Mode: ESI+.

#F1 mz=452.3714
59.0623 6
89.0605 4
100.1086 4
117.0748 6
121.1019 5 C9H13+
131.0863 4 C10H11+
133.0866 11
135.1136 8
145.0994 7
159.1172 4
185.1328 5 C14H17+
195.0352 6
199.1437 5
231.1698 3
231.2203 5
239.1510 36 C13H21NO3+•
245.2269 9 C18H29+
257.2181 4
259.2429 9 C19H31+
315.3023 5
325.2856 22
343.2975 36
353.2938 5
417.2903 3
417.3069 3
417.3535 13
435.3493 100 C27H47O4+
452.3757 73 precursor
The ion is C27H50NO4+. Retention time: 239 s.

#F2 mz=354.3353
59.0507 1
86.0598 2
97.1019 1
100.0767 4
103.0762 6 C5H11O2+
175.1328 3
294.3235 3
302.2898 2
319.2681 1
320.3016 4
336.3257 100 C22H42NO+
337.2187 1
337.3286 13
354.3364 85 precursor
C22H44NO2+; most likely C22H43NO2 as [M+H]+. No structure assigned. Retention time: 243 s.
Ranked candidates for C22H43NO2 [M+H]+: 4-[[(Z)-octadec-9-enyl]amino]butanoic acid, CCCCCCCCC=CCCCCCCCCNCCCC(=O)O (0.10); other (0.90)

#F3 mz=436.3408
57.0719 2
71.0868 3
113.1332 6 C8H17+
121.0291 1
149.0238 100 C8H5O3+
167.0343 19 C8H7O4+
261.1474 6
279.1586 15 C16H23O4+
365.3193 2
383.3319 3
391.2845 74 C24H39O4+
401.3442 1
436.3416 76 precursor
C26H46NO4+; most likely C26H42O4 as [M+NH4]+. No structure assigned. Class: Benzene and substituted derivatives. Retention time: 246 s.

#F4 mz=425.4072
59.0631 4
88.0773 1
149.0231 1
184.0730 1
195.0368 2
197.1997 3
198.1847 13 C12H24NO+
215.2118 3 C12H27N2O+
225.2323 21 C14H29N2+
226.2159 77 C14H28NO+
239.1526 1
243.2432 20 C14H31N2O+
253.2633 4 C16H33N2+
254.2479 16 C16H32NO+
271.2740 5 C16H35N2O+
326.3412 20 C21H44NO+
338.3399 4
369.2407 2
407.3642 1
407.3904 2
408.2799 1
408.3344 2
425.4086 100 precursor
C26H53N2O2+; most likely C26H52N2O2 as [M+H]+. No structure assigned. Retention time: 258 s.
Ranked candidates for C26H52N2O2 [M+H]+: N-[2-(dodecanoylamino)ethyl]dodecanamide, CCCCCCCCCCCC(=O)NCCNC(=O)CCCCCCCCCCC (0.48); 14-(dodecanoylamino)tetradecanamide, CCCCCCCCCCCC(=O)NCCCCCCCCCCCCCC(N)=O (0.03); other (0.49)

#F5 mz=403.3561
59.0626 2
95.0851 2
123.1145 1
125.0939 1
133.1011 2
135.1155 3
149.0197 1
149.1318 2
159.1171 3
163.1473 6 C12H19+
191.1789 2
195.0362 2
199.1464 2
209.0806 3
217.0189 2
247.2409 7 C18H31+
272.2193 2
282.2783 2
284.2701 6
291.0728 1
297.0069 1
325.2902 2
343.1567 1
343.2276 3
367.3254 2
385.3466 100 C27H45O+
386.3486 3
403.3618 35 precursor
C27H47O2+; most likely C27H46O2 as [M+H]+. No structure assigned. Class: Steroids and steroid derivatives. Retention time: 261 s.
Ranked candidates for C27H46O2 [M+H]+: 5Alpha-Cholestan-3Beta-Ol-6-One, CC(C)CCCC(C)C1CCC2C3CC(=O)C4CC(O)CCC4(C)C3CCC12C (0.10); 7alpha-Hydroxycholesterol, CC(C)CCCC(C)C1CCC2C3C(O)C=C4CC(O)CCC4(C)C3CCC12C (0.07); 4beta-hydroxy-cholesterol (LMST01010014), CC(C)CCCC(C)C1CCC2C3CC=C4C(O)C(O)CCC4(C)C3CCC12C (0.05); other (0.78)

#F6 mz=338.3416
55.0572 4
57.0727 4
69.0718 6
71.0872 3
81.0714 3
83.0870 6
95.0860 4 C7H11+
97.1021 6 C7H13+
100.0769 2
109.1021 3 C8H13+
111.1172 3 C8H15+
114.0919 3 C6H12NO+
121.1018 4 C9H13+
123.1167 2 C9H15+
125.0961 2 C8H13O+
128.1069 2 C7H14NO+
135.1167 6 C10H15+
139.1115 2 C9H15O+
149.1327 5 C11H17+
163.1487 3 C12H19+
177.1638 2 C13H21+
226.2154 2 C14H28NO+
240.2320 2 C15H30NO+
254.2479 2 C16H32NO+
282.2787 2 C18H36NO+
303.3045 19 C22H39+
321.3156 31 C22H41O+
338.3415 100 precursor
The ion is C22H44NO+. Retention time: 272 s.

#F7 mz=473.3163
195.0370 2
249.0664 22 C13H14O3P+
279.0935 2
305.1303 37 C17H22O3P+
361.1929 100 C21H30O3P+
417.1605 1
417.2538 58 C25H38O3P+
473.3180 95 precursor
C29H46O3P+; most likely C29H45O3P as [M+H]+. No structure assigned. Class: Benzene and substituted derivatives. Retention time: 282 s.
Ranked candidates for C29H45O3P [M+H]+: CC(C)(C)c1ccc(OP(C)(=O)Oc2ccc(C(C)(C)C)cc2C(C)(C)C)c(C(C)(C)C)c1 (0.25); bis(2,4-ditert-butylphenyl) methyl phosphite, COP(Oc1ccc(C(C)(C)C)cc1C(C)(C)C)Oc1ccc(C(C)(C)C)cc1C(C)(C)C (0.14); Cc1cc(C(C)(C)C)c(OP(O)Oc2ccc(C(C)(C)C)cc2C(C)(C)C)c(C(C)(C)C)c1 (0.11); other (0.50)

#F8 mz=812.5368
184.0733 13 C5H15NO4P+
311.2541 10
313.2713 5
337.2747 20 C21H37O3+
339.2905 13 C21H39O3+
359.2599 10 C23H35O3+
361.2723 17 C23H37O3+
363.2932 4 C26H37N+•
385.2667 2
387.2917 8 C25H39O3+
474.2986 2 C24H45NO6P+
474.3211 3
474.3390 3
475.3246 4
535.4726 6 C34H63O4+
621.4889 5
623.4675 2 C33H68O8P+
623.4993 9
627.5306 4
629.4775 3
671.4885 5
671.5251 3 C42H71O6+
777.5120 7 C44H74O9P+
794.4991 3
794.5355 5 C44H77NO9P+
794.5712 9
795.5156 27 C44H76O10P+
812.5483 100 precursor
The ion is C44H79NO10P+. Retention time: 284 s.

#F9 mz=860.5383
184.0743 7 C5H15NO4P+
269.2267 2
287.2392 1
360.1222 2
361.2742 100 C23H37O3+
385.2743 97 C25H37O3+
387.3107 1
473.3197 1
497.2641 1
518.1531 1
671.4999 3
802.6168 1
807.4977 8 C48H72O8P+
824.5521 1
824.5652 1
825.5084 21 C48H74O9P+
842.5927 8
843.5170 40 C48H76O10P+
Ion formula probably C48H79NO10P+. Retention time: 284 s.

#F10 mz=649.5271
124.9998 1
184.0735 50 C5H15NO4P+
312.3260 18 C20H42NO+
338.3432 1
647.4398 1
649.5257 100 precursor
Fragments are those of a sphingomyelin. Mass fits SM 30:0;O2, C35H73N2O6P, as [M+H]+. Retention time: 286 s.

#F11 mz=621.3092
133.0856 1
195.0387 1
197.1380 1
205.0434 1
215.1400 1
223.0538 4
231.0775 1
241.0609 1
241.2020 1
243.1810 1
271.2051 5 C19H27O+
279.1161 6
284.3318 20
297.1259 1
321.0307 1
335.1776 5 C19H28O3P+
397.0487 1
427.0131 2
433.1519 2 C19H31O7P2+
453.1220 7 C21H27O7P2+
501.3260 1
509.1875 28 C25H35O7P2+
526.2131 1
538.2484 1
556.2589 1
565.2463 16 C29H43O7P2+
619.3210 1
621.3078 100 precursor
C33H51O7P2+; most likely C33H50O7P2 as [M+H]+. No structure assigned. Retention time: 290 s.
Ranked candidates for C33H50O7P2 [M+H]+: CC(C)(C)c1ccc(OP2OCC3(CO2)COP(=O)(Oc2ccc(C(C)(C)C)cc2C(C)(C)C)OC3)c(C(C)(C)C)c1 (0.30); CC(C)(C)c1ccc(OP2(=O)OCC3(CO2)COP(=O)(c2ccc(C(C)(C)C)cc2C(C)(C)C)OC3)c(C(C)(C)C)c1 (in silico) (0.04); other (0.66)

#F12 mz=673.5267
86.0979 1
116.9661 1
124.9969 1
184.0736 40 C5H15NO4P+
195.0353 13
196.0403 2
284.3306 1
285.3357 1
371.0538 6
372.0558 3
372.0799 1
389.0626 5
389.0824 1
390.0681 3
479.3693 1
591.3237 1
655.5172 1
671.3569 1
673.5204 100
sphingomyelin; SM 32:2;O2; C37H73N2O6P; [M+H]+. Sum composition; the individual chains are not resolved. Retention time: 291 s.

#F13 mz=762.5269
147.1157 1
184.0751 19
185.0769 2
237.2289 2
263.2050 2
265.2486 1
284.3293 2
309.2422 67 C19H33O3+
311.2571 3
337.2677 1
337.2820 2
339.2897 100 C21H39O3+
341.3067 1
395.3202 2
573.4866 99 C37H65O4+
577.5189 2
603.4851 6
603.5163 9 C35H71O7+
621.4674 1
621.4982 3
709.4600 1
709.4869 3
726.4933 2
727.4827 12
727.5265 2
744.5240 21
744.5663 4
745.4993 41 C40H74O10P+
Level 3: PG 34:3 | C40H73O10P | [M+NH4]+. Retention time: 291 s.

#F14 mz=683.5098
146.9818 1
195.0334 1
284.3337 1
285.3339 2
314.2765 1
371.0629 1
460.4498 1
500.4397 19
624.4348 25 C33H64NNaO6P+
648.4914 1
681.3123 3
683.5056 100 precursor
C36H73N2NaO6P+; most likely C36H73N2O6P as [M+Na]+. No structure assigned. Retention time: 293 s.

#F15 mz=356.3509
57.0708 1
59.0640 1
86.0617 4
100.0764 4
253.1474 2
268.2641 5 C17H34NO+
285.2935 1
296.3362 2
338.3411 100 C22H44NO+
339.3420 13
356.3543 84 precursor
C22H46NO2+; most likely C22H45NO2 as [M+H]+. No structure assigned. Retention time: 295 s.

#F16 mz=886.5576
293.2234 2
295.2390 1
311.2365 1
313.2532 1
385.2723 97
387.2897 100 C25H39O3+
539.2680 1
697.5226 6
833.5107 7 C50H74O8P+
851.5198 24 C50H76O9P+
868.6092 1
869.5242 46
886.5578 56 precursor
The ion is C50H81NO10P+. Retention time: 297 s.

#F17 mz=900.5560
339.2880 2
387.2932 1
623.4998 100 C34H72O7P+
838.5283 1
840.5272 2
842.5833 1
882.6008 2
883.5322 13 C47H80O13P+
900.5630 25 precursor
Fragments are those of a phosphatidylinositol. Mass fits PI 38:6, C47H79O13P, as [M+NH4]+. Retention time: 297 s.

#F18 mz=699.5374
59.0621 1
86.0960 1
104.1133 1
125.0010 1
184.0730 46 C5H15NO4P+
195.0404 2
284.3333 2
285.3396 1
516.4585 1
579.4886 1
579.5583 1
601.5351 1
619.4692 1
640.4286 2
681.5454 1
682.3581 1
697.2442 1
699.5403 100 precursor
Lipid: SM 34:3;O2 (C39H75N2O6P, [M+H]+). Only the total of carbons and double bonds is known. Retention time: 298 s.

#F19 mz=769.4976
120.9655 1
143.0869 1
184.0762 1
195.0372 1
311.2612 3
333.2443 1 C21H33O3+
339.2944 2
361.2714 1 C21H38NaO3+
362.2781 1
431.2175 11
459.2481 13 C21H41NaO7P+
466.4146 1
502.2916 1
503.3054 1
566.3001 1
586.4478 3
597.4722 1
627.5124 1
628.4750 3
628.5034 8 C38H69NaO5+•
670.3384 1
709.4848 1
710.4550 2
751.5154 1
751.5565 1
769.5031 100 precursor
The ion is C40H75NaO10P+. Retention time: 301 s.

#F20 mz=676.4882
124.9987 1
169.0216 1
184.0733 37 C5H15NO4P+
185.0767 3
284.3332 4 C19H42N+
285.3295 1
311.2510 1
547.4696 21 C35H63O4+
616.1886 1
659.4472 1
674.3292 1
674.3638 1
676.4910 100 precursor
PC 28:1, C36H70NO8P, [M+H]+; phosphatidylcholine by its class-specific fragments. Sum composition; the individual chains are not resolved. Retention time: 303 s.

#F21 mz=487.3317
59.0623 1
232.9842 8
263.0833 30 C14H16O3P+
263.1045 1
319.1431 26
324.9051 8
339.0373 2
342.9255 2
375.2072 100 C22H32O3P+
427.0091 24
427.3542 2
431.2698 62 C26H40O3P+
487.3327 100 precursor
C30H48O3P+; most likely C30H47O3P as [M+H]+. No structure assigned. Retention time: 306 s.
Ranked candidates for C30H47O3P [M+H]+: CCP(=O)(Oc1ccc(C(C)(C)C)cc1C(C)(C)C)Oc1ccc(C(C)(C)C)cc1C(C)(C)C (in silico) (0.08); bis(2,4-ditert-butyl-6-methylphenyl) hydrogen phosphite, Cc1cc(C(C)(C)C)cc(C(C)(C)C)c1OP(O)Oc1c(C)cc(C(C)(C)C)cc1C(C)(C)C (0.06); bis(2,4-ditert-butylphenyl) ethyl phosphite, CCOP(Oc1ccc(C(C)(C)C)cc1C(C)(C)C)Oc1ccc(C(C)(C)C)cc1C(C)(C)C (0.04); bis(2,6-ditert-butyl-4-methylphenyl) hydrogen phosphite, Cc1cc(C(C)(C)C)c(OP(O)Oc2c(C(C)(C)C)cc(C)cc2C(C)(C)C)c(C(C)(C)C)c1 (0.04); other (0.78)

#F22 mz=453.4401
59.0627 1
195.0336 1
197.2006 6 C12H25N2+
198.1854 28 C12H24NO+
215.2110 6 C12H27N2O+
215.2280 1
217.0158 2
225.2327 4 C14H29N2+
226.2157 14 C14H28NO+
239.1411 1
240.1513 1
243.2412 4
253.2618 3
254.2481 14 C16H32NO+
259.0651 5
259.1484 1
271.2767 3
281.2947 8 C18H37N2+
282.2786 32 C18H36NO+
299.3050 9 C18H39N2O+
333.1344 1
354.3740 6 C23H48NO+
366.3712 1
435.4284 1
435.4430 1
436.3687 1
453.4399 100 precursor
C28H57N2O2+; most likely C28H56N2O2 as [M+H]+. No structure assigned. Retention time: 308 s.
Ranked candidates for C28H56N2O2 [M+H]+: CCCCCCCCCCCCCC(=O)NCCNC(=O)CCCCCCCCCCC (in silico) (0.18); N-[4-(dodecanoylamino)butyl]dodecanamide, CCCCCCCCCCCC(=O)NCCCCNC(=O)CCCCCCCCCCC (0.03); other (0.79)

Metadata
Organism or sample type: Homo sapiens
Run details: method: positive mode QTOF; material: cultured liver cells; strain: HepG2
Data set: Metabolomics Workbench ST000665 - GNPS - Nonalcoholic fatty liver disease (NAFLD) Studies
